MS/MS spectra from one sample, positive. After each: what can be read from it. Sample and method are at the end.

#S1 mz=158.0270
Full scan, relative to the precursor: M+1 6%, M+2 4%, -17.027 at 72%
50.0154	4
51.0232	15	C4H3+ (loss of C2H5NO2S)
53.0388	44	C4H5+ (loss of C2H3NO2S)
55.0180	2	C3H3O+ (loss of C3H5NOS)
77.0386	21	C6H5+ phenyl
79.9800	2
81.0335	6	C5H5O+ (loss of CH3NOS)
95.0491	100	C6H7O+ (loss of HNOS)
105.0447	42
112.1119	1
141.0004	44	C6H5O2S+ (loss of NH3)
158.0271	2	C6H8NO2S+ precursor
Call: [M+H]+, C6H7NO2S, N=S(=O)(O)c1ccccc1, Benzenesulfonamide [level 2]. Elutes at 9.4 min. CE 57.

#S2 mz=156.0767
56.0497	6	C3H6N+ (loss of C3H4N2O2)
58.0653	46
82.0526	7
83.0603	16	C4H7N2+ (loss of C2H3NO2)
93.0446	9	C5H5N2+ (loss of CH5NO2)
95.0604	8	C5H7N2+ (loss of CH3NO2)
110.0713	100	C5H8N3+ histidine immonium
156.0765	15	C6H10N3O2+ precursor
Call: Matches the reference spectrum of histidine. Formula C6H9N3O2, ion [M+H]+, structure c1(CC(N)C(=O)O)cnc[nH]1. Elutes at 9.4 min. CE 57.

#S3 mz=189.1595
56.0497	7	C3H6N+ (loss of C6H15NO2)
60.0558	4
60.0810	16	C3H10N+ (loss of C6H11NO2)
67.0543	8	C5H7+ (loss of C4H14N2O2)
84.0808	100	C5H10N+ (loss of C4H11NO2)
85.0649	4
86.0965	4	C5H12N+ (loss of C4H9NO2)
96.0236	2
126.1024	3
130.0864	31	C6H12NO2+ (loss of C3H9N)
144.1132	32
172.1086	5
182.0973	2
189.1596	17	C9H21N2O2+ precursor
Call: Ion formula C9H21N2O2+; adduct and structure open. (p = 1.00). Elutes at 9.4 min. CE 57.

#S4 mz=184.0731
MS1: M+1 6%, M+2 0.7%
56.0497	5	C3H6N+ (loss of C2H9O4P)
58.0653	3	C3H8N+ (loss of C2H7O4P)
59.0732	1
60.0810	12	C3H10N+ (loss of C2H5O4P)
70.0652	1
71.0730	17
86.0964	57	C5H12N+ (loss of H3PO4)
98.9842	36	H4O4P+ (loss of C5H11N)
104.1069	3	C5H14NO+ (loss of HPO3)
124.9998	42	C2H6O4P+ (loss of C3H9N)
184.0732	100	C5H15NO4P+ precursor
Call: Ion formula C5H15NO4P+; adduct and structure open. (p = 1.00). Elutes at 9.4 min. CE 57.

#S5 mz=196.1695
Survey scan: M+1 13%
55.0545	4	C4H7+ (loss of C8H15NO)
56.0496	1	C3H6N+ (loss of C9H16O)
67.0543	5	C5H7+ (loss of C7H15NO)
69.0699	2	C5H9+ (loss of C7H13NO)
70.0653	1	C4H8N+ (loss of C8H14O)
79.0544	2	C6H7+ (loss of C6H15NO)
81.0698	4	C6H9+ (loss of C6H13NO)
83.0855	1	C6H11+ (loss of C6H11NO)
84.0445	3	C4H6NO+ (loss of C8H16)
84.0807	1	C5H10N+ (loss of C7H12O)
91.0543	1	C7H7+ (loss of C5H15NO)
93.0699	1	C7H9+ (loss of C5H13NO)
95.0855	4	C7H11+ (loss of C5H11NO)
196.1695	100	C12H22NO+ precursor
Call: Ion formula C12H22NO+; adduct and structure open. (p = 1.00). Elutes at 9.4 min. CE 57.

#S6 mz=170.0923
68.0496	3
70.0652	6	C4H8N+ (loss of C3H4N2O2)
72.0808	100	C4H10N+ (loss of C3H2N2O2)
83.0607	2
93.0572	3
95.0494	3
95.0605	8	C5H7N2+ (loss of C2H5NO2)
96.0683	20
97.0761	5	C5H9N2+ (loss of C2H3NO2)
109.0760	12	C6H9N2+ (loss of CH3NO2)
124.0867	5	C6H10N3+ (loss of CH2O2)
126.1023	5	C6H12N3+ (loss of CO2)
141.0005	3
170.0927	24	C7H12N3O2+ precursor
Call: Ion C7H12N3O2+, likely [M+H]+ of C7H11N3O2; structure open. (p = 0.98). Elutes at 9.4 min. CE 57.
Candidates for C7H11N3O2 [M+H]+, with the chance of each: 0.45 3-methylhistidine, Cn1cncc1CC(N)C(=O)O; 0.04 1-Methyl-L-histidine, Cn1cnc(CC(N)C(=O)O)c1; 0.51 none of these

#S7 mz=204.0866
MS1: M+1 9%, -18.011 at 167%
53.0388	10	C4H5+ (loss of C4H9NO5)
60.0446	20	C2H6NO+ (loss of C6H8O4)
69.0335	9	C4H5O+ (loss of C4H9NO4)
81.0336	9	C5H5O+ (loss of C3H9NO4)
84.0446	16	C4H6NO+ (loss of C4H8O4)
96.0445	51	C5H6NO+ (loss of C3H8O4)
97.0283	9	C5H5O2+ (loss of C3H9NO3)
98.0600	24	C5H8NO+ (loss of C3H6O4)
126.0549	42	C6H8NO2+ (loss of C2H6O3)
138.0550	100	C7H8NO2+ (loss of CH6O3)
144.0656	62	C6H10NO3+ (loss of C2H4O2)
168.0654	17	C8H10NO3+ (loss of 2 H2O)
186.0759	26	C8H12NO4+ (loss of H2O)
204.0863	10	C8H14NO5+ precursor
Call: Ion formula C8H14NO5+; adduct and structure open. (p = 1.00). Elutes at 9.4 min. CE 57.

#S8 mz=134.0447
61.0263	12
73.0285	15	C3H5O2+ (loss of CH3NO2)
74.0237	100	C2H4NO2+ (loss of C2H4O2)
88.0392	36	C3H6NO2+ (loss of CH2O2)
88.0752	12
91.0506	11
Call: C4H7NO4, seen as [M+H]+; assigned to Aspartic acid, NC(CC(=O)O)C(=O)O. (p = 0.95). Elutes at 9.5 min. CE 57.
Candidates for C4H7NO4 [M+H]+, with the chance of each: 0.95 Aspartic acid, NC(CC(=O)O)C(=O)O; 0.05 none of these

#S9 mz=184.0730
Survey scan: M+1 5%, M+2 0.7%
56.0497	5	C3H6N+ (loss of C2H9O4P)
58.0654	3	C3H8N+ (loss of C2H7O4P)
59.0731	1
60.0809	12	C3H10N+ (loss of C2H5O4P)
70.0650	1
71.0730	19
86.0964	53	C5H12N+ (loss of H3PO4)
98.9842	39	H4O4P+ (loss of C5H11N)
104.1069	2	C5H14NO+ (loss of HPO3)
124.9998	43	C2H6O4P+ (loss of C3H9N)
153.8939	1
184.0732	100	C5H15NO4P+ precursor
Call: Ion formula C5H15NO4P+; adduct and structure open. (p = 1.00). Elutes at 9.5 min. CE 57.

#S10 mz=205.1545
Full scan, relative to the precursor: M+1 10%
55.0544	11	C4H7+ (loss of C5H14N2O3)
56.0497	9	C3H6N+ (loss of C6H15NO3)
60.0809	38	C3H10N+ (loss of C6H11NO3)
71.0492	12	C4H7O+ (loss of C5H14N2O2)
82.0649	9	C5H8N+ (loss of C4H13NO3)
83.0491	18	C5H7O+ (loss of C4H14N2O2)
100.0756	39	C5H10NO+ (loss of C4H11NO2)
110.0600	6	C6H8NO+ (loss of C3H13NO2)
128.0705	33	C6H10NO2+ (loss of C3H11NO)
130.1225	29	C7H16NO+ (loss of C2H5NO2)
143.1540	9	C8H19N2+ (loss of CH2O3)
146.0810	30	C6H12NO3+ (loss of C3H9N)
149.0231	5
205.1545	100	C9H21N2O3+ precursor
Call: Ion formula C9H21N2O3+; adduct and structure open. (p = 0.99). Elutes at 9.5 min. CE 57.

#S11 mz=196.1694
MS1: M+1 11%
55.0181	1	C3H3O+ (loss of C9H19N)
55.0544	6	C4H7+ (loss of C8H15NO)
67.0544	5	C5H7+ (loss of C7H15NO)
69.0700	2	C5H9+ (loss of C7H13NO)
70.0651	1	C4H8N+ (loss of C8H14O)
79.0544	2	C6H7+ (loss of C6H15NO)
81.0699	5	C6H9+ (loss of C6H13NO)
83.0856	1	C6H11+ (loss of C6H11NO)
84.0444	3	C4H6NO+ (loss of C8H16)
84.0806	1	C5H10N+ (loss of C7H12O)
91.0541	1	C7H7+ (loss of C5H15NO)
93.0697	1	C7H9+ (loss of C5H13NO)
95.0856	4	C7H11+ (loss of C5H11NO)
196.1695	100	C12H22NO+ precursor
Call: Ion C12H22NO+, likely [M+H]+ of C12H21NO; structure open. (p = 0.75). Elutes at 9.5 min. CE 57.
Candidates for C12H21NO [M+H]+, with the chance of each: 0.16 5-[(E)-oct-1-enyl]pyrrolidin-2-one, CCCCCCC=CC1CCC(=O)N1; 0.84 none of these

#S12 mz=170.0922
56.0498	3
68.0497	3
70.0652	5	C4H8N+ (loss of C3H4N2O2)
72.0808	100	C4H10N+ (loss of C3H2N2O2)
83.0604	3
95.0492	3
95.0603	8	C5H7N2+ (loss of C2H5NO2)
96.0682	16
97.0762	3
105.0451	2
109.0761	10	C6H9N2+ (loss of CH3NO2)
124.0871	7	C6H10N3+ (loss of CH2O2)
126.1028	3
170.0926	21	C7H12N3O2+ precursor
Call: Ion C7H12N3O2+, likely [M+H]+ of C7H11N3O2; structure open. Likely class: Carboxylic acids and derivatives. (p = 0.98). Elutes at 9.5 min. CE 57.
Candidates for C7H11N3O2 [M+H]+, with the chance of each: 0.45 3-methylhistidine, Cn1cncc1CC(N)C(=O)O; 0.04 1-Methyl-L-histidine, Cn1cnc(CC(N)C(=O)O)c1; 0.51 none of these

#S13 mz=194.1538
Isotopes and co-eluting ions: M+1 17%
55.0545	1	C4H7+ (loss of C8H13NO)
67.0541	4	C5H7+ (loss of C7H13NO)
70.0652	6	C4H8N+ (loss of C8H12O)
79.0541	3	C6H7+ (loss of C6H13NO)
81.0697	3	C6H9+ (loss of C6H11NO)
84.0444	2	C4H6NO+ (loss of C8H14)
84.0807	1	C5H10N+ (loss of C7H10O)
91.0542	2	C7H7+ (loss of C5H13NO)
93.0697	2	C7H9+ (loss of C5H11NO)
95.0493	1	C6H7O+ (loss of C6H13N)
98.0600	2	C5H8NO+ (loss of C7H12)
135.0441	2
148.0425	1
194.1539	100	C12H20NO+ precursor
Call: Ion formula C12H20NO+; adduct and structure open. (p = 0.98). Elutes at 9.5 min. CE 57.
Candidates for C12H19NO [M+H]+, with the chance of each: 0.38 1-azatricyclo[7.3.1.05,13]tridecan-2-one, O=C1CCC2CCCC3CCCN1C32; 0.62 none of these

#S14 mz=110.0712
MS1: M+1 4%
55.0181	3
56.0496	25	C3H6N+ (loss of C2H2N2)
81.0450	5	C4H5N2+ (loss of CH3N)
82.0288	6
82.0527	7
83.0604	65	C4H7N2+ (loss of HCN)
93.0447	37	C5H5N2+ (loss of NH3)
110.0713	100	C5H8N3+ precursor
Call: Ion formula C5H8N3+; adduct and structure open. May be an in-source fragment. (p = 1.00). Elutes at 9.5 min. CE 57.

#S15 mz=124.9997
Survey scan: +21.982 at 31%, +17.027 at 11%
70.9357	3
80.0493	5
83.0603	10
98.9841	100	H4O4P+ (loss of C2H2)
107.0603	10
108.0446	8
124.9997	77	C2H6O4P+ precursor
Call: Ion formula C2H6O4P+; adduct and structure open. May be an in-source fragment. (p = 0.99). Elutes at 9.5 min. CE 57.

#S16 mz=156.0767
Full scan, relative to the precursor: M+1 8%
56.0497	7	C3H6N+ (loss of C3H4N2O2)
58.0653	2
68.0496	1	C4H6N+ (loss of C2H4N2O2)
81.0447	4	C4H5N2+ (loss of C2H5NO2)
82.0526	8
83.0604	22	C4H7N2+ (loss of C2H3NO2)
93.0447	14	C5H5N2+ (loss of CH5NO2)
95.0603	7	C5H7N2+ (loss of CH3NO2)
110.0236	1
110.0713	100	C5H8N3+ histidine immonium
156.0768	18	C6H10N3O2+ precursor
Call: [M+H]+, C6H9N3O2, NC(Cc1cnc[nH]1)C(=O)O, histidine [level 2]. Elutes at 9.5 min. CE 57.

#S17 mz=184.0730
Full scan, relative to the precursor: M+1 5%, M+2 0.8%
56.0497	4	C3H6N+ (loss of C2H9O4P)
58.0654	3	C3H8N+ (loss of C2H7O4P)
59.0732	1
60.0809	11	C3H10N+ (loss of C2H5O4P)
71.0730	15
86.0964	55	C5H12N+ (loss of H3PO4)
98.9841	31	H4O4P+ (loss of C5H11N)
104.1067	3	C5H14NO+ (loss of HPO3)
124.9997	42	C2H6O4P+ (loss of C3H9N)
184.0731	100	C5H15NO4P+ precursor
Call: Ion formula C5H15NO4P+; adduct and structure open. (p = 1.00). Elutes at 9.5 min. CE 57.

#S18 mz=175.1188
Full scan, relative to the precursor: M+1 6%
60.0557	31
70.0652	100	C4H8N+ (loss of C2H7N3O2)
71.0492	2	C4H7O+ (loss of C2H8N4O)
72.0807	4	C4H10N+ (loss of C2H5N3O2)
112.0866	3	C5H10N3+ (loss of CH5NO2)
116.0705	27	C5H10NO2+ (loss of CH5N3)
130.0975	10	C5H12N3O+ (loss of CH3NO)
157.1086	2
158.0922	8	C6H12N3O2+ (loss of NH3)
175.1188	46	C6H15N4O2+ precursor
Call: Arginine, C6H14N4O2, [M+H]+, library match (level 2). SMILES N=C(N)NCCCC(N)C(=O)O. Elutes at 9.5 min. CE 57.

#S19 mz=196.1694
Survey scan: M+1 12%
55.0180	1	C3H3O+ (loss of C9H19N)
55.0545	6	C4H7+ (loss of C8H15NO)
56.0496	1	C3H6N+ (loss of C9H16O)
67.0543	6	C5H7+ (loss of C7H15NO)
69.0699	2	C5H9+ (loss of C7H13NO)
70.0651	1	C4H8N+ (loss of C8H14O)
79.0542	3	C6H7+ (loss of C6H15NO)
81.0699	5	C6H9+ (loss of C6H13NO)
83.0854	1	C6H11+ (loss of C6H11NO)
84.0444	3	C4H6NO+ (loss of C8H16)
84.0806	1	C5H10N+ (loss of C7H12O)
91.0540	1	C7H7+ (loss of C5H15NO)
95.0855	4	C7H11+ (loss of C5H11NO)
196.1695	100	C12H22NO+ precursor
Call: Ion C12H22NO+, likely [M+H]+ of C12H21NO; structure open. (p = 0.75). Elutes at 9.6 min. CE 57.
Candidates for C12H21NO [M+H]+, with the chance of each: 0.16 5-[(E)-oct-1-enyl]pyrrolidin-2-one, CCCCCCC=CC1CCC(=O)N1; 0.84 none of these

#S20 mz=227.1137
56.0496	7	C3H6N+ (loss of C6H9N3O3)
68.0493	6	C4H6N+ (loss of C5H9N3O3)
82.0527	10
83.0605	25	C4H7N2+ (loss of C5H8N2O3)
84.0809	19
93.0449	15	C5H5N2+ (loss of C4H10N2O3)
95.0605	16	C5H7N2+ (loss of C4H8N2O3)
110.0712	100	C5H8N3+ histidine immonium
156.0765	33	C6H10N3O2+ (loss of C3H5NO)
164.0822	7	C8H10N3O+ (loss of CH5NO2)
181.1087	8	C8H13N4O+ (loss of CH2O2)
209.1045	8
210.0862	29
227.1141	40	C9H15N4O3+ precursor
Call: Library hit: Carnosine; C9H14N4O3; [M+H]+; NCCC(O)=NC(Cc1cnc[nH]1)C(=O)O. Elutes at 9.6 min. CE 57.

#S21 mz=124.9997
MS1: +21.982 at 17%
78.1026	4
83.0603	5
98.9842	100	H4O4P+ (loss of C2H2)
104.9016	3
107.0601	12
124.9998	81	C2H6O4P+ precursor
Call: Ion formula C2H6O4P+; adduct and structure open. May be an in-source fragment. (p = 0.99). Elutes at 9.6 min. CE 57.

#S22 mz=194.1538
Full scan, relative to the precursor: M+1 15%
56.0497	2	C3H6N+ (loss of C9H14O)
67.0544	5	C5H7+ (loss of C7H13NO)
70.0651	3	C4H8N+ (loss of C8H12O)
79.0540	3	C6H7+ (loss of C6H13NO)
81.0699	4	C6H9+ (loss of C6H11NO)
84.0442	2	C4H6NO+ (loss of C8H14)
84.0808	2	C5H10N+ (loss of C7H10O)
91.0539	2	C7H7+ (loss of C5H13NO)
93.0697	2	C7H9+ (loss of C5H11NO)
95.0852	1	C7H11+ (loss of C5H9NO)
98.0598	3	C5H8NO+ (loss of C7H12)
114.0660	4
135.0441	1
194.1538	100	C12H20NO+ precursor
Call: Ion formula C12H20NO+; adduct and structure open. (p = 0.98). Elutes at 9.6 min. CE 57.
Candidates for C12H19NO [M+H]+, with the chance of each: 0.38 1-azatricyclo[7.3.1.05,13]tridecan-2-one, O=C1CCC2CCCC3CCCN1C32; 0.62 none of these

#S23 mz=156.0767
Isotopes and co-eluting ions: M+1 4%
56.0497	6	C3H6N+ (loss of C3H4N2O2)
58.0653	3
68.0496	1	C4H6N+ (loss of C2H4N2O2)
81.0446	3	C4H5N2+ (loss of C2H5NO2)
82.0525	7
83.0604	18	C4H7N2+ (loss of C2H3NO2)
93.0447	11	C5H5N2+ (loss of CH5NO2)
93.1280	1
95.0603	7	C5H7N2+ (loss of CH3NO2)
110.0712	100	C5H8N3+ histidine immonium
139.1405	3
156.0767	18	C6H10N3O2+ precursor
Call: C6H9N3O2, seen as [M+H]+. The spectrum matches histidine, NC(Cc1cnc[nH]1)C(=O)O (MSI level 2). Co-elutes with S20, which gives this ion as a fragment: possibly formed in the source. Elutes at 9.6 min. CE 57.

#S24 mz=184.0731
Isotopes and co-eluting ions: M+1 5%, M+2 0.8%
56.0497	4	C3H6N+ (loss of C2H9O4P)
58.0653	2	C3H8N+ (loss of C2H7O4P)
59.0731	1
60.0810	12	C3H10N+ (loss of C2H5O4P)
71.0730	14
86.0964	50	C5H12N+ (loss of H3PO4)
98.9842	28	H4O4P+ (loss of C5H11N)
104.1068	3	C5H14NO+ (loss of HPO3)
124.9998	37	C2H6O4P+ (loss of C3H9N)
184.0732	100	C5H15NO4P+ precursor
Call: Ion formula C5H15NO4P+; adduct and structure open. (p = 1.00). Elutes at 9.6 min. CE 57.

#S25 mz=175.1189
60.0558	35
70.0652	100	C4H8N+ (loss of C2H7N3O2)
98.9842	6
112.0870	3	C5H10N3+ (loss of CH5NO2)
116.0706	25	C5H10NO2+ (loss of CH5N3)
130.0971	12	C5H12N3O+ (loss of CH3NO)
158.0923	7	C6H12N3O2+ (loss of NH3)
175.1188	47	C6H15N4O2+ precursor
Call: [M+H]+ of Arginine (C6H14N4O2); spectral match. C(N)(CCCNC(=N)N)C(=O)O. Elutes at 9.6 min. CE 57.

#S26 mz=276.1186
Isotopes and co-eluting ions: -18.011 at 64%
68.0200	21
77.9093	18
84.0444	100	C4H6NO+ (loss of C6H12N2O5)
113.0002	84
114.0038	23
130.0500	73	C5H8NO3+ (loss of C5H10N2O3)
147.0764	83	C5H11N2O3+ (loss of C5H7NO3)
276.1194	35	C10H18N3O6+ precursor
Call: Ion formula C10H18N3O6+; adduct and structure open. (p = 0.98). Elutes at 9.6 min. CE 57.

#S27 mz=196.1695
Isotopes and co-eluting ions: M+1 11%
55.0544	5	C4H7+ (loss of C8H15NO)
56.0496	1	C3H6N+ (loss of C9H16O)
67.0543	4	C5H7+ (loss of C7H15NO)
69.0699	2	C5H9+ (loss of C7H13NO)
70.0651	1	C4H8N+ (loss of C8H14O)
79.0541	2	C6H7+ (loss of C6H15NO)
81.0699	4	C6H9+ (loss of C6H13NO)
83.0854	1	C6H11+ (loss of C6H11NO)
84.0444	3	C4H6NO+ (loss of C8H16)
84.0807	1	C5H10N+ (loss of C7H12O)
91.0541	1	C7H7+ (loss of C5H15NO)
93.0698	1	C7H9+ (loss of C5H13NO)
95.0854	4	C7H11+ (loss of C5H11NO)
196.1695	100	C12H22NO+ precursor
Call: Ion C12H22NO+, likely [M+H]+ of C12H21NO; structure open. (p = 0.75). Elutes at 9.6 min. CE 57.
Candidates for C12H21NO [M+H]+, with the chance of each: 0.17 5-[(E)-oct-1-enyl]pyrrolidin-2-one, CCCCCCC=CC1CCC(=O)N1; 0.83 none of these

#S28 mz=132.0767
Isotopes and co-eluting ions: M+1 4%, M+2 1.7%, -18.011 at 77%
86.0963	10
87.0552	5	C3H7N2O+ (loss of CH3NO)
87.0788	1
90.0550	100	C3H8NO2+ (loss of CH2N2)
114.0661	3	C4H8N3O+ (loss of H2O)
115.0502	1	C4H7N2O2+ (loss of NH3)
132.0768	57	C4H10N3O2+ precursor
Call: Creatine, C4H9N3O2, [M+H]+, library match (level 2). SMILES OC(=O)CN(C)C(=N)N. Elutes at 9.6 min. CE 57.

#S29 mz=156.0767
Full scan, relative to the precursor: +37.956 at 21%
56.0497	7	C3H6N+ (loss of C3H4N2O2)
58.0653	5
81.0449	4	C4H5N2+ (loss of C2H5NO2)
82.0528	6
83.0605	19	C4H7N2+ (loss of C2H3NO2)
93.0448	9	C5H5N2+ (loss of CH5NO2)
95.0604	7	C5H7N2+ (loss of CH3NO2)
110.0713	100	C5H8N3+ histidine immonium
156.0768	19	C6H10N3O2+ precursor
Call: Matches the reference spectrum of histidine. Formula C6H9N3O2, ion [M+H]+, structure NC(Cc1cnc[nH]1)C(=O)O. Elutes at 9.7 min. CE 57.

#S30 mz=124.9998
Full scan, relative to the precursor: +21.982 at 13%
61.9189	5
80.0497	9
83.0602	13
98.9841	100	H4O4P+ (loss of C2H2)
107.0606	15
108.0445	15
124.9998	86	C2H6O4P+ precursor
Call: Ion formula C2H6O4P+; adduct and structure open. May be an in-source fragment. (p = 0.99). Elutes at 9.7 min. CE 57.

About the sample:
Sample origin: Homo sapiens
MS platform: Thermo Q Exactive HF hybrid Orbitrap
Strain: A549
Time: 4 days
Material: A549 cells
Treatment: mock infection (DMEM only)
Sample: genotype: Human
Title: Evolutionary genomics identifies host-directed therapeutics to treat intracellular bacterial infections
